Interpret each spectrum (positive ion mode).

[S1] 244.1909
125.097 5 C8H13O+ loss of C5H13NO2
173.134 8
177.022 7
181.177 8
189.119 8
226.180 100 C13H24NO2+ loss of H2O
227.187 4
244.189 18 precursor
Interpretation: C13H26NO3+; most likely C13H25NO3 as [M+H]+. No structure assigned. Estimated probability 0.94. RT 4.2 min.

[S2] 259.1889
111.049 7
117.072 7
129.054 19 C6H9O3+ loss of C8H18O
130.057 11
131.054 8
147.060 15
185.118 100 C10H17O3+ loss of C4H10O
186.119 6
194.982 11
203.131 12
Interpretation: C14H27O4+; most likely C14H26O4 as [M+H]+. No structure assigned. Estimated probability 0.96. RT 6.2 min.
Structure candidates for C14H26O4 [M+H]+, most likely first: dibutyladipate, CCCCOC(=O)CCCCC(=O)OCCCC, p=25% | Diisobutyl adipate, CC(C)COC(=O)CCCCC(=O)OCC(C)C, p=16% | not listed, p=59%

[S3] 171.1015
83.085 6 C6H11+ loss of C3H4O3
93.059 6
97.100 38 C7H13+ loss of C2H2O3
101.094 6
107.086 22 C8H11+ loss of CH2O2 + H2O
125.097 100 C8H13O+ loss of CH2O2
126.104 10
143.107 7 C8H15O2+ loss of CO
153.092 13 C9H13O2+ loss of H2O
166.005 7
Interpretation: Ion formula C9H15O3+; adduct and structure open. Estimated probability 0.98. RT 3.3 min.

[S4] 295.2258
135.123 7
163.107 7
179.142 16 C12H19O+ loss of C6H12O2
185.127 7
227.053 6
241.195 7 C18H25+ loss of 3 H2O
277.214 100 C18H29O2+ loss of H2O
278.218 15
293.203 8
293.221 9
Interpretation: C18H31O3+; most likely C18H30O3 as [M+H]+. No structure assigned. Estimated probability 0.96. RT 6.1 min.

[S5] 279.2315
81.068 9
95.085 27 C7H11+ loss of C11H20O2
109.101 9 C8H13+ loss of C10H18O2
123.120 13
137.134 8
149.129 6
163.112 7 C11H15O+ loss of C7H16O
163.150 7
195.137 14 C12H19O2+ loss of C6H12
279.234 100 precursor
Interpretation: Ion formula C18H31O2+; adduct and structure open. Estimated probability 1.00. RT 6.0 min.

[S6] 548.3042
104.062 15 C8H8+•
119.085 100 C9H11+
157.110 10
187.112 10 C13H15O+
263.123 24
405.210 9
411.175 22 C19H27N2O8+ loss of C3H15N5O
447.413 11
531.277 51 C22H39N6O9+ loss of NH3
532.270 24 C21H38N7O9+ loss of CH4
Interpretation: Formula only (level 4): ion C22H42N7O9+; adduct uncertain. RT 7.3 min.

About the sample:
Mass spectrometer: maXis
Run details: run type: blank
Data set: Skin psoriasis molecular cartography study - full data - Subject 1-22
